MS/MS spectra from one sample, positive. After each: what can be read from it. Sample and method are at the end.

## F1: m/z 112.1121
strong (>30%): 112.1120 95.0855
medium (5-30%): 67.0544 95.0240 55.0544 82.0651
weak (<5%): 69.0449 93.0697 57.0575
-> Composition C7H14N+; not identified further. Confidence 1.00. Observed at 357 s. CE 57.
Peak assignments: 112.1120 = C7H14N+ (precursor); 95.0855 = C7H11+ (loss of NH3); 82.0651 = C5H8N+ (loss of C2H6); 67.0544 = C5H7+ (loss of C2H7N); 55.0544 = C4H7+ (loss of C3H7N)

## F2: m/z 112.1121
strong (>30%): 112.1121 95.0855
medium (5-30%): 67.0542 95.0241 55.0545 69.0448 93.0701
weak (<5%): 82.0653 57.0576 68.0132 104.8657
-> Composition C7H14N+; not identified further. Confidence 1.00. Observed at 353 s. CE 57.
Peak assignments: 112.1121 = C7H14N+ (precursor); 95.0855 = C7H11+ (loss of NH3); 82.0653 = C5H8N+ (loss of C2H6); 67.0542 = C5H7+ (loss of C2H7N); 55.0545 = C4H7+ (loss of C3H7N)

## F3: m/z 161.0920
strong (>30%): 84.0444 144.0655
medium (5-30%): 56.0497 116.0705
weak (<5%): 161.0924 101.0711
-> Composition C6H13N2O3+; not identified further. Class: Carboxylic acids and derivatives. Confidence 1.00. Observed at 358 s. CE 57.
Peak assignments: 161.0924 = C6H13N2O3+ (precursor); 144.0655 = C6H10NO3+ (loss of NH3); 116.0705 = C5H10NO2+ (loss of CH3NO); 84.0444 = C4H6NO+ (loss of C2H7NO2); 56.0497 = C3H6N+

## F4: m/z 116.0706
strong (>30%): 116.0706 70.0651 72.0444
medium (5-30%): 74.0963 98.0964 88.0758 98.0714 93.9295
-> Composition C5H10NO2+; not identified further. Class: Carboxylic acids and derivatives. Possibly formed in the source. Confidence 1.00. Observed at 355 s. CE 57.
Peak assignments: 116.0706 = C5H10NO2+ (precursor); 88.0758 = C4H10NO+ (loss of CO); 72.0444 = C3H6NO+ (loss of C2H4O); 70.0651 = C4H8N+ (loss of CH2O2)

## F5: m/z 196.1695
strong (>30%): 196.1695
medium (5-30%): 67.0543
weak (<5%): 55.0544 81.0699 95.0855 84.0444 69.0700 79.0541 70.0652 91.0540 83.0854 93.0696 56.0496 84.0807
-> Ion C12H22NO+, likely [M+H]+ of C12H21NO; structure open. Confidence 0.75. Observed at 353 s. CE 57.
Structure candidates for C12H21NO [M+H]+, most likely first: 5-[(E)-oct-1-enyl]pyrrolidin-2-one, CCCCCCC=CC1CCC(=O)N1 0.16; other 0.84
Peak assignments: 196.1695 = C12H22NO+ (precursor); 95.0855 = C7H11+; 93.0696 = C7H9+; 91.0540 = C7H7+; 84.0807 = C5H10N+; 84.0444 = C4H6NO+; 83.0854 = C6H11+; 81.0699 = C6H9+; 79.0541 = C6H7+; 70.0652 = C4H8N+; 69.0700 = C5H9+; 67.0543 = C5H7+; 56.0496 = C3H6N+; 55.0544 = C4H7+

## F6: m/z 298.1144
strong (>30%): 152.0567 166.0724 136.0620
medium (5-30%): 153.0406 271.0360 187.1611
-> Ion formula probably C11H16N5O5+. Confidence 0.60. Observed at 353 s. CE 57.
Peak assignments: 166.0724 = C6H8N5O+; 153.0406 = C5H5N4O2+; 152.0567 = C5H6N5O+; 136.0620 = C5H6N5+

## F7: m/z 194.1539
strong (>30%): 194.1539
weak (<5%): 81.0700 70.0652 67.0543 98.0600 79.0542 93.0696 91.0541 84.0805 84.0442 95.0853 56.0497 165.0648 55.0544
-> Ion C12H20NO+, likely [M+H]+ of C12H19NO; structure open. Confidence 0.85. Observed at 351 s. CE 57.
Structure candidates for C12H19NO [M+H]+, most likely first: 1-azatricyclo[7.3.1.05,13]tridecan-2-one, O=C1CCC2CCCC3CCCN1C32 0.15; 4-methyl-9-azatricyclo[7.3.0.03,5]dodecan-8-one, CC1C2CCC(=O)N3CCCC3CC12 0.06; C=CCC1CCCC(=O)N2CCCC12 0.05; other 0.74
Peak assignments: 194.1539 = C12H20NO+ (precursor); 98.0600 = C5H8NO+ (loss of C7H12); 95.0853 = C7H11+ (loss of C5H9NO); 93.0696 = C7H9+; 91.0541 = C7H7+; 84.0805 = C5H10N+; 84.0442 = C4H6NO+; 81.0700 = C6H9+; 79.0542 = C6H7+; 70.0652 = C4H8N+; 67.0543 = C5H7+; 56.0497 = C3H6N+; 55.0544 = C4H7+

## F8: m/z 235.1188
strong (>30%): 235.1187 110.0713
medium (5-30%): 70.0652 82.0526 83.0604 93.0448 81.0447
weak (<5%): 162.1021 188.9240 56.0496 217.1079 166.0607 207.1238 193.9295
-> Neutral formula C11H14N4O2 ([M+H]+); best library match Cyclo(his-pro), SMILES O=C1NC(Cc2cnc[nH]2)C(=O)N2CCCC12. No standard was run, so an isomer is possible. Compound class: Organic acids and derivatives > Carboxylic acids and derivatives. Observed at 356 s. CE 57.
Peak assignments: 235.1187 = C11H15N4O2+ (precursor); 217.1079 = C11H13N4O+ (loss of H2O); 207.1238 = C10H15N4O+ (loss of CO); 166.0607 = C7H8N3O2+ (loss of C4H7N); 162.1021 = C9H12N3+ (loss of C2H3NO2); 110.0713 = C5H8N3+ histidine immonium; 93.0448 = C5H5N2+; 83.0604 = C4H7N2+ from *Cc1cnc[nH]1; 81.0447 = C4H5N2+ from *Cc1cnc[nH]1; 70.0652 = C4H8N+ pyrrolinium (proline/pyrrolidine immonium); 56.0496 = C3H6N+

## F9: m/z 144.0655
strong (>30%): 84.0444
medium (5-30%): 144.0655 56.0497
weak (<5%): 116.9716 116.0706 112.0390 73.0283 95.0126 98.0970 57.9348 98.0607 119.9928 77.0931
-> Composition C6H10NO3+; not identified further. Class: Carboxylic acids and derivatives. Confidence 1.00. May be an in-source fragment of F3. Observed at 359 s. CE 57.
Peak assignments: 144.0655 = C6H10NO3+ (precursor); 84.0444 = C4H6NO+ (loss of C2H4O2); 56.0497 = C3H6N+ (loss of C3H4O3)

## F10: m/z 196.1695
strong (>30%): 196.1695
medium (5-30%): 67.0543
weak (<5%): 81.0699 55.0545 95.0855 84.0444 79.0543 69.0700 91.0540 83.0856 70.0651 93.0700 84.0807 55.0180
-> Ion C12H22NO+, likely [M+H]+ of C12H21NO; structure open. Confidence 0.75. Observed at 358 s. CE 57.
Structure candidates for C12H21NO [M+H]+, most likely first: 5-[(E)-oct-1-enyl]pyrrolidin-2-one, CCCCCCC=CC1CCC(=O)N1 0.16; other 0.84
Peak assignments: 196.1695 = C12H22NO+ (precursor); 95.0855 = C7H11+; 93.0700 = C7H9+; 91.0540 = C7H7+; 84.0807 = C5H10N+; 84.0444 = C4H6NO+; 83.0856 = C6H11+; 81.0699 = C6H9+; 79.0543 = C6H7+; 70.0651 = C4H8N+; 69.0700 = C5H9+; 67.0543 = C5H7+; 55.0545 = C4H7+; 55.0180 = C3H3O+

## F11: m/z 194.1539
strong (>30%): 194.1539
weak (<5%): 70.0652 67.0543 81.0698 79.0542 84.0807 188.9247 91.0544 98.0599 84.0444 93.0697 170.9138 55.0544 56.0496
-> Ion C12H20NO+, likely [M+H]+ of C12H19NO; structure open. Confidence 0.83. Observed at 356 s. CE 57.
Structure candidates for C12H19NO [M+H]+, most likely first: 1-azatricyclo[7.3.1.05,13]tridecan-2-one, O=C1CCC2CCCC3CCCN1C32 0.15; 4-methyl-9-azatricyclo[7.3.0.03,5]dodecan-8-one, CC1C2CCC(=O)N3CCCC3CC12 0.06; C=CCC1CCCC(=O)N2CCCC12 0.05; other 0.74
Peak assignments: 194.1539 = C12H20NO+ (precursor); 98.0599 = C5H8NO+ (loss of C7H12); 93.0697 = C7H9+; 91.0544 = C7H7+; 84.0807 = C5H10N+; 84.0444 = C4H6NO+; 81.0698 = C6H9+; 79.0542 = C6H7+; 70.0652 = C4H8N+; 67.0543 = C5H7+; 56.0496 = C3H6N+; 55.0544 = C4H7+

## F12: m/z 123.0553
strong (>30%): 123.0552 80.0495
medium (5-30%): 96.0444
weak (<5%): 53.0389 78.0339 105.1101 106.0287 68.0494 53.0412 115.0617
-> C6H6N2O, seen as [M+H]+. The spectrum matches Nicotinamide, N=C(O)c1cccnc1 (MSI level 2). Class: Organoheterocyclic compounds / Pyridines and derivatives. Observed at 359 s. CE 57.
Peak assignments: 123.0552 = C6H7N2O+ (precursor); 106.0287 = C6H4NO+ (loss of NH3); 96.0444 = C5H6NO+ (loss of HCN); 80.0495 = C5H6N+ (loss of HNCO); 78.0339 = C5H4N+ (loss of CH3NO); 68.0494 = C4H6N+ (loss of C2HNO); 53.0389 = C4H5+ (loss of C2H2N2O)

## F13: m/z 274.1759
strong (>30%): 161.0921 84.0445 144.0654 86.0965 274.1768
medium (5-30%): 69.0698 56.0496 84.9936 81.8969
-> Ion C12H24N3O4+, likely [M+H]+ of C12H23N3O4; structure open. Class: Carboxylic acids and derivatives. Confidence 0.98. Observed at 355 s. CE 57.
Structure candidates for C12H23N3O4 [M+H]+, most likely first: COC(=O)C(CCC(N)=O)NC(=O)C(N)CC(C)C (in silico) 0.13; CCC(C)C(N)C(=O)NC(CCC(N)=O)C(=O)OC (in silico) 0.05; other 0.82
Peak assignments: 274.1768 = C12H24N3O4+ (precursor); 161.0921 = C6H13N2O3+; 144.0654 = C6H10NO3+; 86.0965 = C5H12N+; 84.0445 = C4H6NO+; 69.0698 = C5H9+; 56.0496 = C3H6N+

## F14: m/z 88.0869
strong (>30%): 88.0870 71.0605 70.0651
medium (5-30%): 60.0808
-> Ion C3H10N3+, likely [M+H]+ of C3H9N3; structure open. Confidence 0.99. Observed at 357 s. CE 57.
Structure candidates for C3H9N3 [M+H]+, most likely first: 1,1-Dimethylguanidine, CN(C)C(=N)N 0.14; 1,2-dimethylguanidine, CNC(=N)NC 0.04; other 0.82
Peak assignments: 88.0870 = C3H10N3+ (precursor); 71.0605 = C3H7N2+ (loss of NH3)

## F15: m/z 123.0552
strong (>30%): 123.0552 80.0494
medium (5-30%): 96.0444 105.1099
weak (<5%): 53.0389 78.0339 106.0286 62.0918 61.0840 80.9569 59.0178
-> Nicotinamide, C6H6N2O, [M+H]+, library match (level 2). SMILES N=C(O)c1cccnc1 Isomers are not excluded. Belongs to Organoheterocyclic compounds > Pyridines and derivatives. Observed at 354 s. CE 57.
Peak assignments: 123.0552 = C6H7N2O+ (precursor); 106.0286 = C6H4NO+ (loss of NH3); 96.0444 = C5H6NO+ (loss of HCN); 80.0494 = C5H6N+ (loss of HNCO); 78.0339 = C5H4N+ (loss of CH3NO); 53.0389 = C4H5+ (loss of C2H2N2O)

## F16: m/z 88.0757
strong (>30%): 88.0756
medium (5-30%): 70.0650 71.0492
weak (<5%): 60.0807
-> Ion C4H10NO+, likely [M+H]+ of C4H9NO; structure open. Confidence 0.92. Observed at 352 s. CE 57.
Peak assignments: 88.0756 = C4H10NO+ (precursor); 71.0492 = C4H7O+ (loss of NH3); 70.0650 = C4H8N+ (loss of H2O); 60.0807 = C3H10N+ (loss of CO)

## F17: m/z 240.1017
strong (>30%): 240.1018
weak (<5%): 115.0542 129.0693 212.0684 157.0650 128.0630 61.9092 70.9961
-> Not annotated. Observed at 353 s. CE 57.

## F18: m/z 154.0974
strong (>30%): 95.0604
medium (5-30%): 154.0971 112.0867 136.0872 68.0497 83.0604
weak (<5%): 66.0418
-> [M+H]+ of N-Acetylhistamine (C7H11N3O); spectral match. CC(O)=NCCc1cnc[nH]1 Isomers are not excluded. Observed at 358 s. CE 57.
Peak assignments: 154.0971 = C7H12N3O+ (precursor); 136.0872 = C7H10N3+ (loss of H2O); 112.0867 = C5H10N3+ (loss of C2H2O); 95.0604 = C5H7N2+ from *CCc1cnc[nH]1; 83.0604 = C4H7N2+ from *Cc1cnc[nH]1; 68.0497 = C4H6N+ (loss of C3H6N2O)

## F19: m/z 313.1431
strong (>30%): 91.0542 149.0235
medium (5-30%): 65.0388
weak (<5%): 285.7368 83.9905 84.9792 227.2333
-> Composition C19H21O4+; not identified further. Class: Benzene and substituted derivatives. Confidence 1.00. Observed at 355 s. CE 57.
Peak assignments: 149.0235 = C8H5O3+; 91.0542 = C7H7+; 65.0388 = C5H5+

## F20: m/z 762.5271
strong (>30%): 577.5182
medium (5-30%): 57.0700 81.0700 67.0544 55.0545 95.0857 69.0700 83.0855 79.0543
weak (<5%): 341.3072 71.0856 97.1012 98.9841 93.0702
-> Lipid: PS 34:1 (C40H76NO10P, [M+H]+). Sum composition; the individual chains are not resolved. Observed at 352 s. CE 57.
Peak assignments: 577.5182 = C37H69O4+; 98.9841 = H4O4P+; 97.1012 = C7H13+; 95.0857 = C7H11+; 93.0702 = C7H9+; 83.0855 = C6H11+; 81.0700 = C6H9+; 79.0543 = C6H7+; 71.0856 = C5H11+; 69.0700 = C5H9+; 67.0544 = C5H7+; 57.0700 = C4H9+; 55.0545 = C4H7+

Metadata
Source: Homo sapiens; Rickettsia parkeri
Instrument: Thermo Q Exactive HF hybrid Orbitrap
Time: 4 days
Strain: A549
Treatment: Rickettsia parkeri infection
Material: A549 cells
Sample: genotype: Rickettsia parkeri & human
Project: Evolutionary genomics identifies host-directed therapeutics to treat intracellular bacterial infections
